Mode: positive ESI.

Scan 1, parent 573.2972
- big peaks [> 30 %]: 313.2735 [C19H37O3+]
- mid-size peaks [5–30 %]: 155.0100 [C3H8O5P+] 314.2763
- small peaks [≤ 5 %]: 98.9820 173.0197 184.0718 239.2364 [C16H31O+] 261.0379 315.2799 335.0764
Identity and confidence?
Lipid LPI 16:0 (C25H49O12P, [M+H]+); chains and positions are not fixed. Estimated probability 0.99. RT 303 s.

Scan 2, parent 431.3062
- big peaks [> 30 %]: 106.0497 [C3H8NO3+] 145.0598 [C5H9N2O3+] 149.0960 [C10H13O+] 189.1281 251.2381 280.2627 [C18H34NO+ (loss of C4H9NO5)]
- mid-size peaks [5–30 %]: 116.0335 [C4H6NO3+] 150.0993 163.0712 [C5H11N2O4+] 175.1080 [C7H15N2O3+] 184.0734 233.2272 240.1031 281.2660 298.2746 [C18H36NO2+ (loss of C4H7NO4)] 331.2295 335.1907 355.2248
Which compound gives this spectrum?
Likely formula C22H42N2O6 ([M+H]+, ion C22H43N2O6+). Class: Carboxylic acids and derivatives. Estimated probability 0.95. RT 347 s.
Structure candidates for C22H42N2O6 [M+H]+, most likely first: N-3-hydroxy-13-methyl-hexadecanoyl glycyl-serine, CC(C)CCCCCCCCCCCC(O)CC(=O)NCC(=O)NC(CO)C(=O)O 30% | CCCCCCCCCCCCCCC(O)CC(=O)NCC(=O)NC(CO)C(=O)O (in silico) 5% | not listed 65%

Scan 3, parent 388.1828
- big peaks [> 30 %]: 133.0634 191.0691 [C11H11O3+ (loss of C9H15N3O2)] 388.1833 [C20H26N3O5+ (precursor)]
- mid-size peaks [5–30 %]: 112.0881 121.0671 151.0357 163.0716 [C5H11N2O4+] 173.0546 [C6H9N2O4+] 190.0828 192.0739 203.0780 204.0821 233.0923 [C12H13N2O3+ (loss of C8H13NO2)] 311.1299 353.1504 370.1757 [C20H24N3O4+ (loss of H2O)] 371.1602 [C20H23N2O5+ (loss of NH3)] 372.1606
Annotation?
Likely formula C20H25N3O5 ([M+H]+, ion C20H26N3O5+). Estimated probability 0.82. RT 108 s.

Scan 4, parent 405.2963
- big peaks [> 30 %]: 151.0748 [C9H11O2+]
- mid-size peaks [5–30 %]: 123.0799 [C8H11O+] 152.0785 191.1062 [C12H15O2+]
- small peaks [≤ 5 %]: 95.0842 150.0681 177.0907 205.1226
Annotation?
Ion formula C25H41O4+; adduct and structure open. Class: Prenol lipids. Estimated probability 1.00. RT 483 s.

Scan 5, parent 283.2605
- big peaks [> 30 %]: 93.0679 95.0845 [C7H11+ (loss of C11H24O2)] 97.0632 97.1002 [C7H13+ (loss of C11H22O2)] 107.0846 [C8H11+ (loss of C10H24O2)] 109.1001 [C8H13+ (loss of C10H22O2)] 121.1004 [C9H13+ (loss of C9H22O2)] 135.1164 [C10H15+ (loss of C8H20O2)] 149.1320 [C11H17+ (loss of C7H18O2)]
- mid-size peaks [5–30 %]: 81.0693 [C6H9+] 91.0532 [C7H7+ (loss of C11H28O2)] 111.0791 [C7H11O+ (loss of C11H24O)] 111.1151 125.0954 [C8H13O+ (loss of C10H22O)] 139.1114 [C9H15O+ (loss of C9H20O)] 163.1482 177.1633 191.1798
What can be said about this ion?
Ion formula C18H35O2+; adduct and structure open. Estimated probability 1.00. RT 424 s.

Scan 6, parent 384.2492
- big peaks [> 30 %]: 135.0429 [C8H7O2+]
- mid-size peaks [5–30 %]: 103.0535 [C8H7+] 123.0424 131.0485 [C9H7O+] 136.0469 161.0572 384.2538 [C24H34NO3+ (precursor)]
- small peaks [≤ 5 %]: 117.0702 133.0642 145.0647 149.0606 169.0663 171.0790 173.0592 175.0758 187.0772 283.1715 311.1657
Which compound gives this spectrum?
Ion formula C24H34NO3+; adduct and structure open. Estimated probability 1.00. RT 473 s.

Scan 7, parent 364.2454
- big peaks [> 30 %]: 136.0386 [C7H6NO2+]
- mid-size peaks [5–30 %]: 107.0847 [C8H11+] 108.0438 [C6H6NO+] 109.1004 [C8H13+] 110.0606 [C6H8NO+] 137.0431 138.0538 [C7H8NO2+] 154.0509 161.1314 [C12H17+] 211.2060 [C14H27O+ (loss of C7H7NO3)] 346.2401
- small peaks [≤ 5 %]: 98.9787 112.9898 133.0987 151.0730 206.0802 [C11H12NO3+ (loss of C10H22O)] 217.0882 337.1935
Identity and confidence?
Likely formula C21H33NO4 ([M+H]+, ion C21H34NO4+). Estimated probability 0.91. RT 484 s.
Structure candidates for C21H33NO4 [M+H]+, most likely first: 2-hydroxy-5-(tetradecanoylamino)benzoic acid, CCCCCCCCCCCCCC(=O)Nc1ccc(O)c(C(=O)O)c1 42% | not listed 58%

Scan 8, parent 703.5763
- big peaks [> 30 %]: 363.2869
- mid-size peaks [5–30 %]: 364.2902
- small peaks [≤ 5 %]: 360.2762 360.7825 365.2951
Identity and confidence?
Ion formula C42H80NaO6+; adduct and structure open. This ion alone may not settle the call. Estimated probability 0.93. RT 456 s.

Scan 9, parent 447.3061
- big peaks [> 30 %]: 173.1325 [C13H17+] 187.1481 [C14H19+] 297.2221 315.2320 [C21H31O2+ (loss of C6H12O3)] 411.2885 [C27H39O3+ (loss of 2 H2O)] 429.2980 [C27H41O4+ (loss of H2O)]
- mid-size peaks [5–30 %]: 133.1000 [C10H13+] 145.1014 [C11H13+] 147.1163 [C11H15+] 159.1151 185.1321 [C14H17+] 199.1468 [C15H19+] 203.1447 279.2100 316.2358 333.2418 [C21H33O3+ (loss of C6H10O2)] 430.3037 447.3093 [C27H43O5+ (precursor)]
What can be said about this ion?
Likely formula C27H42O5 ([M+H]+, ion C27H43O5+). Estimated probability 0.91. RT 292 s.
Structure candidates for C27H42O5 [M+H]+, most likely first: CC1CCC2(OC1)OC1CC3C4CCC5CC(O)C(O)CC5(C)C4CC(=O)C3(C)C1C2C 25% | CC1CCC2(OC1)OC1CC3C4CCC5CC(O)CCC5(C)C4CC(=O)C3(C)C1(O)C2C 12% | CC1CCC2(OC1)OC1(O)CC3C4CCC5CC(O)CCC5(C)C4CC(=O)C3(C)C1C2C 4% | not listed 59%

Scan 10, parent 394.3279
- big peaks [> 30 %]: 86.0957 [C5H12N+] 132.1014 [C6H14NO2+]
- mid-size peaks [5–30 %]: 91.0547 [C7H7+] 93.0706 [C7H9+] 95.0848 [C7H11+] 105.0695 [C8H9+] 107.0835 109.0994 119.0853 [C9H11+] 121.1017 [C9H13+] 122.0643 123.1157 [C9H15+] 133.1012 [C10H13+] 135.1178 145.0974 147.1161 [C11H15+] 161.1293 175.1493
Identity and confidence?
Tentative: FA 18:2 amide of leucine (C24H43NO3, [M+H]+). RT 551 s.

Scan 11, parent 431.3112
- big peaks [> 30 %]: 133.0638 [C9H9O+] 253.1918 271.2060 [C19H27O+ (loss of C8H16O3)]
- mid-size peaks [5–30 %]: 134.0679 147.1162 [C11H15+] 159.1165 [C12H15+] 161.1336 171.1176 173.1293 175.1103 [C12H15O+] 209.1323 [C16H17+] 255.2100 [C19H27+ (loss of C8H16O4)] 272.2073 273.2262 282.2253 289.2165 [C19H29O2+ (loss of C8H14O2)] 395.3040 413.3094
What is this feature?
Ion formula C27H43O4+; adduct and structure open. Estimated probability 0.96. RT 243 s.

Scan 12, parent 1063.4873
- big peaks [> 30 %]: 445.2954 [C27H41O5+] 446.2971
- mid-size peaks [5–30 %]: 133.0514 145.0492 [C6H9O4+] 155.0697 [C8H11O3+] 163.0604 [C6H11O5+] 213.1149 259.0768 295.1045 325.1133 [C12H21O10+] 331.2286 427.2830 [C27H39O4+] 428.2932 447.3011 607.3508 [C26H55O15+]
- small peaks [≤ 5 %]: 130.0637 409.2851 609.3496
Which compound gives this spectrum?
Likely formula C50H78O24 ([M+H]+, ion C50H79O24+). Estimated probability 0.94. RT 197 s.
Structure candidates for C50H78O24 [M+H]+, most likely first: CC1CCC2(OC1)OC1CC3C4CCC5CC(OC6OC(CO)C(OC7OC(CO)C(O)C(OC8OCC(O)C(O)C8O)C7OC7OC(CO)C(O)C(O)C7O)C(O)C6O)C(O)CC5(C)C4=CC(=O)C3(C)C1C2C 30% | not listed 70%

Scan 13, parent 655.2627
- big peaks [> 30 %]: 325.1070 [C19H17O5+] 351.0889
- mid-size peaks [5–30 %]: 121.0664 175.0408 177.0523 201.0529 247.0780 265.0903 [C10H17O8+] 266.0949 [C20H12N+] 293.0773 [C13H13N2O6+] 295.0978 307.1006 [C12H19O9+] 308.0682 309.0768 323.0865 [C14H15N2O7+] 326.1063 [C26H14+•] 352.0870 492.2029
What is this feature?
Likely formula C37H38N2O9 ([M+H]+, ion C37H39N2O9+). Estimated probability 0.95. RT 198 s.
Structure candidates for C37H38N2O9 [M+H]+, most likely first: COc1cc(CCNC(=O)C=Cc2cc(OC)c3c(c2)C(C(=O)NCCc2ccc(O)cc2)C(c2ccc(O)c(OC)c2)O3)ccc1O (in silico) 16% | COc1cc(C2Oc3c(OC)cc(C=CC(=O)NCCCc4ccc(O)cc4)cc3C2C(=O)NCC(O)c2ccc(O)cc2)ccc1O (in silico) 3% | not listed 81%

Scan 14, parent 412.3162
- big peaks [> 30 %]: 269.1896 [C19H25O+ (loss of C8H17NO)] 412.3203 [C27H42NO2+ (precursor)]
- mid-size peaks [5–30 %]: 109.1007 [C8H13+] 149.1324 [C11H17+] 161.1317 [C12H17+] 175.1155 255.2096 [C19H27+ (loss of C8H15NO2)] 273.2173 394.3084 [C27H40NO+ (loss of H2O)] 395.3145
- small peaks [≤ 5 %]: 93.0679 118.0873 133.0647 [C9H9O+] 159.0797 [C11H11O+] 161.0910 187.1462 236.1615 270.1919
Annotation?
Ion formula C27H42NO2+; adduct and structure open. Estimated probability 1.00. RT 212 s.

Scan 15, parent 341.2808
- big peaks [> 30 %]: 109.0989 119.0830 131.0861 [C10H11+] 135.1181 145.1009 [C11H13+ (loss of C13H24O)] 147.1169 [C11H15+ (loss of C13H22O)] 157.1005 [C12H13+ (loss of C12H24O)] 159.1188 161.1334 173.1324 [C13H17+ (loss of C11H20O)] 187.1484 [C14H19+ (loss of C10H18O)] 199.1472 [C15H19+ (loss of C9H18O)] 201.1629 [C15H21+ (loss of C9H16O)] 213.1640 [C16H21+ (loss of C8H16O)] 227.1786 [C17H23+ (loss of C7H14O)] 241.1945 [C18H25+ (loss of C6H12O)] 323.2736 [C24H35+ (loss of H2O)] 341.2828 [C24H37O+ (precursor)]
What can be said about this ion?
Ion formula C24H37O+; adduct and structure open. Estimated probability 1.00. RT 400 s.

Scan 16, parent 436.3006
- big peaks [> 30 %]: 136.0389 [C7H6NO2+] 152.0337 [C7H6NO3+] 154.0500 [C7H8NO3+] 400.2849 [C25H38NO3+ (loss of 2 H2O)] 418.2951 [C25H40NO4+ (loss of H2O)]
- mid-size peaks [5–30 %]: 135.1170 [C10H15+] 180.0257 218.0838 232.0990 236.0910 [C12H14NO4+] 246.1117 247.2446 250.1087 264.1238 274.1453 278.1405 355.1960 419.3005
Best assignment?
Likely formula C25H41NO5 ([M+H]+, ion C25H42NO5+). Class: Benzene and substituted derivatives. Estimated probability 0.98. RT 424 s.
Structure candidates for C25H41NO5 [M+H]+, most likely first: CCCCCCC(O)CCCCCCCCCCC(=O)Nc1ccc(O)c(C(=O)O)c1 (in silico) 21% | not listed 79%

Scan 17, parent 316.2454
- big peaks [> 30 %]: 85.0274 [C4H5O2+] 257.1755
- mid-size peaks [5–30 %]: 81.0716 86.0312 95.0847 [C7H11+] 105.0664 123.0433 [C7H7O2+ (loss of C10H27NO2)] 131.0504 143.0858 [C11H11+ (loss of C6H23NO4)] 144.1023 [C7H14NO2+ (loss of C10H20O2)] 155.1458 162.1102 172.1038 202.0684 203.1085 226.2108 231.1075 316.2480 [C17H34NO4+ (precursor)]
What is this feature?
CAR 10:0, C17H33NO4, [M+H]+; acylcarnitine by its class-specific fragments. RT 204 s.

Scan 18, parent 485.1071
- big peaks [> 30 %]: 485.1107 [C23H21F3N2NaO3S+ (precursor)]
- mid-size peaks [5–30 %]: 225.0443 226.0417 301.0573
- small peaks [≤ 5 %]: 114.0928 167.0326 174.0130 [C5H4F3NNaO+] 195.0729 223.0627 [C12H9FN2Na+] 223.0936 224.0461 245.0475 [C14H7FN2Na+] 283.0494 299.0589 300.0594 302.0570 356.3366 482.3599
Which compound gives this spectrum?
Ion formula C23H21F3N2NaO3S+; adduct and structure open. This ion alone may not settle the call. Estimated probability 0.90. RT 505 s.

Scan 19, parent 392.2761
- big peaks [> 30 %]: 136.0388 [C7H6NO2+] 392.2783 [C23H38NO4+ (precursor)]
- mid-size peaks [5–30 %]: 95.0857 [C7H11+] 108.0432 [C6H6NO+] 110.0580 138.0523 154.0517 164.0347 348.2888 [C22H38NO2+ (loss of CO2)] 374.2700 375.2688
- small peaks [≤ 5 %]: 109.0496 137.0430 220.1006 234.1078 239.2350 248.1297 262.1432
Annotation?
Likely formula C23H37NO4 ([M+H]+, ion C23H38NO4+). Estimated probability 0.99. RT 572 s.
Structure candidates for C23H37NO4 [M+H]+, most likely first: 5-(hexadecanoylamino)-2-hydroxybenzoic acid, CCCCCCCCCCCCCCCC(=O)Nc1ccc(O)c(C(=O)O)c1 62% | not listed 38%

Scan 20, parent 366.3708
- big peaks [> 30 %]: 284.2938 [C18H38NO+ (loss of C6H10)]
- mid-size peaks [5–30 %]: 116.1061 [C6H14NO+] 285.2981
Identity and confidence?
Ion formula C24H48NO+; adduct and structure open. Estimated probability 0.99. RT 772 s.
Structure candidates for C24H47NO [M+H]+, most likely first: N-cyclohexyloctadecanamide, CCCCCCCCCCCCCCCCCC(=O)NC1CCCCC1 22% | N-(3-ethylcyclobutyl)octadecanamide, CCCCCCCCCCCCCCCCCC(=O)NC1CC(CC)C1 4% | N-cyclohexyl-7-ethyl-2-pentylundecanamide, CCCCCC(CCCCC(CC)CCCC)C(=O)NC1CCCCC1 3% | not listed 71%

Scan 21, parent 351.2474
- big peaks [> 30 %]: 351.2495 [C19H36NaO4+ (precursor)]
- mid-size peaks [5–30 %]: 109.0642 [C7H9O+] 123.0771 [C6H12NaO+] 179.1429 [C12H19O+ (loss of C7H17NaO3)] 237.0714 321.2050 334.3117 339.2143 340.2220
What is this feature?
Ion formula C19H36NaO4+; adduct and structure open. This ion alone may not settle the call. Estimated probability 0.94. RT 427 s.

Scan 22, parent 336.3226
- big peaks [> 30 %]: 336.3241 [C22H42NO+ (precursor)]
- mid-size peaks [5–30 %]: 98.0596 [C5H8NO+] 109.1014 [C8H13+] 140.1043 154.1216 [C9H16NO+ (loss of C13H26)] 280.2627 [C18H34NO+ (loss of C4H8)]
- small peaks [≤ 5 %]: 79.0557 95.0820 109.0654 [C7H9O+] 114.1294 123.0789 126.0909 [C7H12NO+] 135.1151 168.1368 [C10H18NO+ (loss of C12H24)] 182.1548 196.1734 212.2368 [C14H30N+ (loss of C8H12O)] 252.2629
Which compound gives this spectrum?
Ion formula C22H42NO+; adduct and structure open. Estimated probability 0.96. RT 686 s.

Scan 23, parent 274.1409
- big peaks [> 30 %]: 189.0549 [C11H9O3+ (loss of C5H11N)]
- mid-size peaks [5–30 %]: 91.0533 [C7H7+ (loss of C9H13NO3)] 105.0699 [C8H9+ (loss of C8H11NO3)] 115.0546 [C9H7+ (loss of C7H13NO3)] 123.0443 [C7H7O2+ (loss of C9H13NO)] 133.0653 [C9H9O+ (loss of C7H11NO2)] 143.0488 [C10H7O+ (loss of C6H13NO2)] 147.0429 [C9H7O2+ (loss of C7H13NO)] 151.0978 152.1035 161.0596 [C10H9O2+ (loss of C6H11NO)] 171.0418 190.0587 274.1435 [C16H20NO3+ (precursor)]
- small peaks [≤ 5 %]: 119.0459 134.0629 162.0632 255.0769
Which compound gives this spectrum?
Ion formula C16H20NO3+; adduct and structure open. Estimated probability 1.00. RT 168 s.

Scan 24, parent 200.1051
- big peaks [> 30 %]: 109.0516 [C6H7NO+•]
- mid-size peaks [5–30 %]: 81.0574 106.0649 [C7H8N+ (loss of C6H6O)] 108.0407 110.0569 155.0824 167.0763 185.0837 200.1079 [C13H14NO+ (precursor)]
- small peaks [≤ 5 %]: 107.0714 150.9545 154.0702 168.0548 168.0931 170.0956 [C12H12N+ (loss of CH2O)] 198.0914
Best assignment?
Likely formula C13H13NO ([M+H]+, ion C13H14NO+). Class: Benzene and substituted derivatives. Estimated probability 0.97. RT 220 s.

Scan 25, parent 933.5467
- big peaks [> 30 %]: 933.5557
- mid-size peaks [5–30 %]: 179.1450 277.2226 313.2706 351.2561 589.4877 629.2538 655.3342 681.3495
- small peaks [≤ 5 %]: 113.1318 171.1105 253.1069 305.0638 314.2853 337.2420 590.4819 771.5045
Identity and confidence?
No annotation. RT 681 s.

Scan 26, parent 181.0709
- big peaks [> 30 %]: 124.0497 [C5H6N3O+ (loss of C2H3NO)] 181.0707 [C7H9N4O2+ (precursor)]
- mid-size peaks [5–30 %]: 91.0532 96.0528 118.9434 122.0588 123.0372 125.0508 135.0608 136.0724 138.0632 139.0387 148.9720 163.0633
- small peaks [≤ 5 %]: 119.0446 130.0649 131.9771 142.0580
Annotation?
Likely formula C7H8N4O2 ([M+H]+, ion C7H9N4O2+). Estimated probability 0.99. RT 34 s.
Structure candidates for C7H8N4O2 [M+H]+, most likely first: Theophylline, Cn1c(=O)c2[nH]cnc2n(C)c1=O 30% | Paraxanthine, Cn1c(O)nc2ncn(C)c2c1=O 24% | Cn1c2ncnc-2c(O)n(C)c1=O 13% | Theobromine, Cn1cnc2c1c(=O)[nH]c(=O)n2C 9% | not listed 24%

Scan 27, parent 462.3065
- big peaks [> 30 %]: 155.0102 183.0403 198.1273 [C14H16N+] 266.1897 [C19H24N+ (loss of C10H16N2O2)] 337.2729 [C19H35N3O2+•] 338.1881 406.2504
- mid-size peaks [5–30 %]: 95.0845 [C7H11+] 98.9808 127.0170 149.0970 165.0896 [C10H13O2+] 201.0546 210.1252 211.1340 [C15H17N+•] 270.1248 334.2492 [C19H32N3O2+ (loss of C10H8)] 338.2746
Which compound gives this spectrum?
Likely formula C29H39N3O2 ([M+H]+, ion C29H40N3O2+). Estimated probability 0.98. RT 393 s.
Structure candidates for C29H39N3O2 [M+H]+, most likely first: echinulin, C=CC(C)(C)c1[nH]c2c(CC=C(C)C)cc(CC=C(C)C)cc2c1CC1N=C(O)C(C)N=C1O 10% | C=CC(C)(C)c1[nH]c2cc(CC=C(C)C)c(CC=C(C)C)cc2c1CC1NC(=O)C(C)NC1=O 3% | variecolorin L, C=CC(C)(C)c1[nH]c2ccc(CC=C(C)C)c(CC=C(C)C)c2c1CC1NC(=O)C(C)NC1=O 3% | not listed 84%

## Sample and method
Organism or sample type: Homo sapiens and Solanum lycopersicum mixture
Instrument: maXis
Run details: serum percent: 25; extract: 70/30 methanol/water, SPE Oasis HLB; material: mixture of human serum (NIST SRM 1950), human fecal extracts and tomato seedling extract
Dataset: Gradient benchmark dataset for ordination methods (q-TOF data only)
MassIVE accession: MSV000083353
